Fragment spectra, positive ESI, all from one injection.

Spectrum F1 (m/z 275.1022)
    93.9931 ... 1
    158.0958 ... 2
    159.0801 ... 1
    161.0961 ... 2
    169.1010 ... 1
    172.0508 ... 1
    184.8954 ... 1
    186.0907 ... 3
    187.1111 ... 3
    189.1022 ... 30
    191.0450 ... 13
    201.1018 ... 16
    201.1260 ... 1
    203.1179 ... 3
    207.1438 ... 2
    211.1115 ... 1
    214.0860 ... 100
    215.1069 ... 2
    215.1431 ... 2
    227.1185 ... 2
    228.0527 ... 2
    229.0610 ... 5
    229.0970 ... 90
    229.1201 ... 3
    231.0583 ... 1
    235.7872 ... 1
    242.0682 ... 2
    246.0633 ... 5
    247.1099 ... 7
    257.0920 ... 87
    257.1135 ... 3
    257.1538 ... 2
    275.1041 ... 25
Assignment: Main product ions: 257.0920 C14H13N2O3+, 229.0970 C13H13N2O2+, 214.0860 C13H12NO2+, 189.1022 C11H13N2O+. C14H15N2O4+; most likely C14H14N2O4 as [M+H]+. No structure assigned. It comes off at 8.6 min.

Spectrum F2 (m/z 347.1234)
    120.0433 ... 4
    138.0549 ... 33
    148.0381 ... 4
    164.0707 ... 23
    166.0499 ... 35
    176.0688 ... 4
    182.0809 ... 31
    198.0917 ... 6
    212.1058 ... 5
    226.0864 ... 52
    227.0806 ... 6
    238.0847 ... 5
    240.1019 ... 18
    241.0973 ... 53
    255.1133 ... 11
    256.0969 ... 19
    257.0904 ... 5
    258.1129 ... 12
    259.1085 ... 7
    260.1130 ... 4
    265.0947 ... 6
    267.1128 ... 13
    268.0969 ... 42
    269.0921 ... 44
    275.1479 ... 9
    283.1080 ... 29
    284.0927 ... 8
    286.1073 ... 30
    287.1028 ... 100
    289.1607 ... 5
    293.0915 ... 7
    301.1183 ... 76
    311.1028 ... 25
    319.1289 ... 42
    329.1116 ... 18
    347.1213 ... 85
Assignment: C17H19N2O6+; most likely C17H18N2O6 as [M+H]+. No structure assigned. It comes off at 5.8 min.

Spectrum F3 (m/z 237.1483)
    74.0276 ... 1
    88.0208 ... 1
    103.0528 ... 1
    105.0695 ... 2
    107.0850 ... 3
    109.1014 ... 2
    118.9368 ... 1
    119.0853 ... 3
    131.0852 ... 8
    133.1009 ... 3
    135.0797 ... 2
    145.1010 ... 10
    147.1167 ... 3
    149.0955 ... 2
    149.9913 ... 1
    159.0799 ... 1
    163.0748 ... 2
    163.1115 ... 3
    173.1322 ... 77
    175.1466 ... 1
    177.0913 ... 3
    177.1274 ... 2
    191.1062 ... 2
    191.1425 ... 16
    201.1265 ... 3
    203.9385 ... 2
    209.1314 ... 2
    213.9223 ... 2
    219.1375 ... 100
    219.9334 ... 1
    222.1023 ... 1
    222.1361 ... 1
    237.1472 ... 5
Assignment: Assigned ions: 219.1375 C14H19O2+, 191.1425 C13H19O+, 173.1322 C13H17+, 145.1010 C11H13+. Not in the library, but it fragments like Haageanolide (C=C1C(=O)OC2C=C(C)CCC=C(C)C(O)CC12) offset by -12.0000 = -C. 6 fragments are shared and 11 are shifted. Formula C14H20O3, [M+H]+. The scaffold is a hypothesis. It comes off at 12.3 min.

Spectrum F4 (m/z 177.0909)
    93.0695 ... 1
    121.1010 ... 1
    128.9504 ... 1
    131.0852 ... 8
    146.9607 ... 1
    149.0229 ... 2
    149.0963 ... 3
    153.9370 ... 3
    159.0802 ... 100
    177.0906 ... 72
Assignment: Main product ions: 159.0802 C11H11O+, 131.0852 C10H11+. Ion formula C11H13O2+; adduct and structure open. It comes off at 12.0 min.

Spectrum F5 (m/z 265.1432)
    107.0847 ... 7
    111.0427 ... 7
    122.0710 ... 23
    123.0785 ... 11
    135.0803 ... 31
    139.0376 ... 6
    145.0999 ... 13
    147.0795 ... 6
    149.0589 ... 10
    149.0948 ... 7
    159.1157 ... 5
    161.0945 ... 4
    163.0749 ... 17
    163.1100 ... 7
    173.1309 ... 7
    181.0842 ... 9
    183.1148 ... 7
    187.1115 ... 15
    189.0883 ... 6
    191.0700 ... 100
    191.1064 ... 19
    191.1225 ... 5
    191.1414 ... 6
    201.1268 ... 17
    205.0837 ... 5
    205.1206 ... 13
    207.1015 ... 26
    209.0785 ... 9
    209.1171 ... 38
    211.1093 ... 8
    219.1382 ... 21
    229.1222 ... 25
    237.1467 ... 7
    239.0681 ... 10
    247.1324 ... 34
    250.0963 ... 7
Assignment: Ion formula C15H21O4+; adduct and structure open. It comes off at 9.4 min.

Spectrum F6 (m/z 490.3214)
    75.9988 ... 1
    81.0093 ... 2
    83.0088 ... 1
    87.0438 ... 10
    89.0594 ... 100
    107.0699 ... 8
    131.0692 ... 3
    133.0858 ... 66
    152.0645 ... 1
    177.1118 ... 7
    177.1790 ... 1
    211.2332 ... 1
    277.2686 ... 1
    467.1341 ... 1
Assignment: C21H48NO11+; most likely C21H44O11 as [M+NH4]+. No structure assigned. Class: Organooxygen compounds. It comes off at 5.9 min.
Possible structures for C21H44O11 [M+NH4]+ (probability): COCCOCCOCCOCCOCCOCCOCCOCCOCCOCCO 0.30; OCCOCCOCCOCCOCCCOCCOCCOCCOCCOCCO (in silico) 0.03; CC(O)COCCOCCOCCOCCOCCOCCOCCOCCOCCO 0.03; other 0.64

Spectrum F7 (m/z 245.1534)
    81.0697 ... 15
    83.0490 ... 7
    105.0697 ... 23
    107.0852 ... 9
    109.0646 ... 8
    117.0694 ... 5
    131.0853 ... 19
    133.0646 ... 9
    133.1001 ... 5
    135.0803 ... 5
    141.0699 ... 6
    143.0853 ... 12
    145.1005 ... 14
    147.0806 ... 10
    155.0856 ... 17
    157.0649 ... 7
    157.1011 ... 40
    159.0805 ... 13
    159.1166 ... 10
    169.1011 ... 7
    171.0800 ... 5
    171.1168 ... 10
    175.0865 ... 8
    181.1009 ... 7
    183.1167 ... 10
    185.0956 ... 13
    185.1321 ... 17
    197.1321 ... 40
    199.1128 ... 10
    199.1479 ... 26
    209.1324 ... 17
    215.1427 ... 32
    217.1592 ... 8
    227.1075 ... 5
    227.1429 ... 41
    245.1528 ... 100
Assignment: Ion formula C16H21O2+; adduct and structure open. It comes off at 11.4 min.

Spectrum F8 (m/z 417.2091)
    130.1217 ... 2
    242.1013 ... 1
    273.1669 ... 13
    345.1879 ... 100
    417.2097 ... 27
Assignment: C18H34NaO9+; most likely C18H34O9 as [M+Na]+. No structure assigned. Class: Carboxylic acids and derivatives. It comes off at 10.3 min.
Possible structures for C18H34O9 [M+Na]+ (probability): O=C(O)CCOCCCOCCCOCCCOCCCOCCC(=O)O (in silico) 0.15; C=CCOCCOCCOCCOCCOCCOCCOCCC(=O)O 0.08; other 0.77

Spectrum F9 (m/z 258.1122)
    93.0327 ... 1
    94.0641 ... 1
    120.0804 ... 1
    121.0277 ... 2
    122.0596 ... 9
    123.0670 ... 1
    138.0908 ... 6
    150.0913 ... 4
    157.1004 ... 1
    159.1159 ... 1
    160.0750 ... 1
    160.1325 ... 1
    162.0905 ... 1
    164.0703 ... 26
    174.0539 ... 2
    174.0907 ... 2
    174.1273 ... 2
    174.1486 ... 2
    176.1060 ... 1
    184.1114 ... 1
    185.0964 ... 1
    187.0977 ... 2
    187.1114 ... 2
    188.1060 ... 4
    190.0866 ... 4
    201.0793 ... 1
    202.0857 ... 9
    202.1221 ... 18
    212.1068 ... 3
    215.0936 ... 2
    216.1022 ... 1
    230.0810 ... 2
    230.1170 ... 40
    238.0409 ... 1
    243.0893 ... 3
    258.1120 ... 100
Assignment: Fragments: 230.1170 C14H16NO2+, 202.1221 C13H16NO+, 164.0703 C9H10NO2+. Ion formula C15H16NO3+; adduct and structure open. It comes off at 11.3 min.

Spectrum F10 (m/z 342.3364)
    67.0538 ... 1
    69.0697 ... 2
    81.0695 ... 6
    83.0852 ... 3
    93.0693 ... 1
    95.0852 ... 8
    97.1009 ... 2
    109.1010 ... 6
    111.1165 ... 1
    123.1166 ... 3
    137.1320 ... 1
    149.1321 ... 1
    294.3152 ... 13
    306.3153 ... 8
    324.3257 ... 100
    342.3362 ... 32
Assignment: Ion formula C21H44NO2+; adduct and structure open. It comes off at 9.4 min.

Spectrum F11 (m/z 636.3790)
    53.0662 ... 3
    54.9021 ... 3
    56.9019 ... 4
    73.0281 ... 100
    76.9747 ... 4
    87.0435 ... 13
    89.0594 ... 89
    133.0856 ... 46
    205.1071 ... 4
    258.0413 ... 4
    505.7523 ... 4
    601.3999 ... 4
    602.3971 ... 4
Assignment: Peaks explained: 89.0594 C4H9O2+, 73.0281 C3H5O2+. C27H58NO15+; most likely C27H54O15 as [M+NH4]+. No structure assigned. Class: Carboxylic acids and derivatives. It comes off at 8.2 min.
Possible structures for C27H54O15 [M+NH4]+ (probability): O=C(O)CCOCCOCCOCCOCCOCCOCCOCCOCCOCCOCCOCCOCCO 0.16; O=COCCOCCOCCOCCOCCOCCOCCOCCOCCOCCOCCOCCOCCO (in silico) 0.11; COC(=O)COCCOCCOCCOCCOCCOCCOCCOCCOCCOCCOCCOCCO 0.07; other 0.66

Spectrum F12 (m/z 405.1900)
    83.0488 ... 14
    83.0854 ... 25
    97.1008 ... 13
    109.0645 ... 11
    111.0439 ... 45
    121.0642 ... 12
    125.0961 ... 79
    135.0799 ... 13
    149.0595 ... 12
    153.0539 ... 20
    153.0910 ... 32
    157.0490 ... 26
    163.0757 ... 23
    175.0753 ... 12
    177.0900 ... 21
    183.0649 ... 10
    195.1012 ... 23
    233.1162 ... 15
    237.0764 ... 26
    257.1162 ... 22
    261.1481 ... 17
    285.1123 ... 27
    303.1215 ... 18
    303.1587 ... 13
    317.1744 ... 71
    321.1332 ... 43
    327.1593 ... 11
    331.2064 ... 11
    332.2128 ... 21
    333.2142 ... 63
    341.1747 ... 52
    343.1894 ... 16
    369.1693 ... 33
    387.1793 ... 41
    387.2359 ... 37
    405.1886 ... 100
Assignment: Peaks explained: 387.1793 C22H27O6+, 341.1747 C21H25O4+, 321.1332 C17H21O6+, 317.1744 C19H25O4+, 125.0961 C8H13O+, 111.0439 C6H7O2+. C22H29O7+; most likely C22H28O7 as [M+H]+. No structure assigned. It comes off at 10.4 min.

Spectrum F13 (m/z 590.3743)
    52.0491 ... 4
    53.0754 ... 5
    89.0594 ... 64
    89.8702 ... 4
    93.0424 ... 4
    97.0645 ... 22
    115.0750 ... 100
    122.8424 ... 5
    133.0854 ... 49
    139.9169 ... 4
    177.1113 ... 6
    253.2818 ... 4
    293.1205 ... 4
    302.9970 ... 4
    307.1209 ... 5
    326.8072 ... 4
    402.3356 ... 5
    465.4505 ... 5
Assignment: Peaks explained: 133.0854 C6H13O3+, 115.0750 C6H11O2+, 89.0594 C4H9O2+. C26H56NO13+; most likely C26H52O13 as [M+NH4]+. No structure assigned. It comes off at 9.4 min.
Possible structures for C26H52O13 [M+NH4]+ (probability): CCCC(=O)OCCOCCOCCOCCOCCOCCOCCOCCOCCOCCOCCO 0.34; C=COCCOCCOCCOCCOCCOCCOCCOCCOCCOCCOCCOCCO 0.09; CC(C)C(=O)OCCOCCOCCOCCOCCOCCOCCOCCOCCOCCOCCO (in silico) 0.04; other 0.53

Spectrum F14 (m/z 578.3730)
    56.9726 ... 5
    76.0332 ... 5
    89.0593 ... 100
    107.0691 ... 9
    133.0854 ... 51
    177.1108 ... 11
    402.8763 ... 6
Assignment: Fragments: 177.1108 C8H17O4+, 133.0854 C6H13O3+, 89.0593 C4H9O2+. C25H56NO13+; most likely C25H52O13 as [M+NH4]+. No structure assigned. Class: Organooxygen compounds. It comes off at 6.8 min.
Possible structures for C25H52O13 [M+NH4]+ (probability): COCCOCCOCCOCCOCCOCCOCCOCCOCCOCCOCCOCCO 0.24; OCCOCCOCCOCCOCCOCCCOCCOCCOCCOCCOCCOCCO (in silico) 0.06; other 0.70

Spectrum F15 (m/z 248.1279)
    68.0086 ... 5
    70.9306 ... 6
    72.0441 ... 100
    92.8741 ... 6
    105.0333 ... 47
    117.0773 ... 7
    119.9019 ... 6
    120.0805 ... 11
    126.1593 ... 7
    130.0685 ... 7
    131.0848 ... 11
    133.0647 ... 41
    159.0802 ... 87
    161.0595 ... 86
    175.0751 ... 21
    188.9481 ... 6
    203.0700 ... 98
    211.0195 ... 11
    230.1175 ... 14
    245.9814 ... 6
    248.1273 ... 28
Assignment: Fragments: 203.0700 C12H11O3+, 161.0595 C10H9O2+, 159.0802 C11H11O+, 133.0647 C9H9O+, 105.0333 C7H5O+, 72.0441 C3H6NO+. C14H18NO3+; most likely C14H17NO3 as [M+H]+. No structure assigned. It comes off at 8.7 min.

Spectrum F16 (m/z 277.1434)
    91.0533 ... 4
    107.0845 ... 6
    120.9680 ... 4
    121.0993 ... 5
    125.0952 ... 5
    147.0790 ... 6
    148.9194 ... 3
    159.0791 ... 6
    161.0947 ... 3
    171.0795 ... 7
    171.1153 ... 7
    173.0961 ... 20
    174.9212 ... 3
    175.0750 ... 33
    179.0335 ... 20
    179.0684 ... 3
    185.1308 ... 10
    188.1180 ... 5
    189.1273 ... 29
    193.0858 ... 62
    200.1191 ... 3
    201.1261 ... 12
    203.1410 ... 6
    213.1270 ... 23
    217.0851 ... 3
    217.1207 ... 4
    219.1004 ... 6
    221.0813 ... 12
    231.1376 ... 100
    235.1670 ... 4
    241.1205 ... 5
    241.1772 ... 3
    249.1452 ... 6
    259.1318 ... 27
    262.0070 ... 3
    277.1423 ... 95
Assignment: Assigned ions: 259.1318 C16H19O3+, 231.1376 C15H19O2+, 213.1270 C15H17O+, 193.0858 C11H13O3+, 189.1273 C13H17O+, 175.0750 C11H11O2+. Ion formula C16H21O4+; adduct and structure open. It comes off at 12.5 min.

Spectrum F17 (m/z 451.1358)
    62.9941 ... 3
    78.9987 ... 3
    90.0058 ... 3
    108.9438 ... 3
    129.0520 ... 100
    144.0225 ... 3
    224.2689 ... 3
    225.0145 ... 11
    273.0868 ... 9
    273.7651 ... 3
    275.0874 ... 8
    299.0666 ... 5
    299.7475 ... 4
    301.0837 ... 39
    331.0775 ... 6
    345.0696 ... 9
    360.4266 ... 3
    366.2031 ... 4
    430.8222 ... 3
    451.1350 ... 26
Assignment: Fragments: 301.0837 C18H14NaO3+, 129.0520 C4H10NaO3+. C23H24NaO8+; most likely C23H24O8 as [M+Na]+. No structure assigned. It comes off at 12.1 min.

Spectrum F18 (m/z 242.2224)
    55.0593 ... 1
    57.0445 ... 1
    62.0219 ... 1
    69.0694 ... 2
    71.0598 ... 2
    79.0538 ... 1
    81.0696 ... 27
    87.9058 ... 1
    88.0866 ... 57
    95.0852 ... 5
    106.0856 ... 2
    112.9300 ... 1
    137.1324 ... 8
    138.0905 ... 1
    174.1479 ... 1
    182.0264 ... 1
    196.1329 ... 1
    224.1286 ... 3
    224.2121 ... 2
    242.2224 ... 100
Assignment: Assigned ions: 137.1324 C10H17+, 95.0852 C7H11+, 88.0866 C3H10N3+, 81.0696 C6H9+. Best ion formula, uncertain: C13H28N3O+. It comes off at 5.6 min.

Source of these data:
Source given for the study: environmental samples
Mass spectrometer: Q Exactive
Preparation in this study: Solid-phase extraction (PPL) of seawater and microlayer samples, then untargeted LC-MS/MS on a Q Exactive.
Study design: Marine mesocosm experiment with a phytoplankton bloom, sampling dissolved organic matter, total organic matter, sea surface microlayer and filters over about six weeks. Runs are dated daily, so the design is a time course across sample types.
This injection: setting: seaspray mesocosm; extract: solid-phase extraction (PPL); material: sea surface microlayer
Data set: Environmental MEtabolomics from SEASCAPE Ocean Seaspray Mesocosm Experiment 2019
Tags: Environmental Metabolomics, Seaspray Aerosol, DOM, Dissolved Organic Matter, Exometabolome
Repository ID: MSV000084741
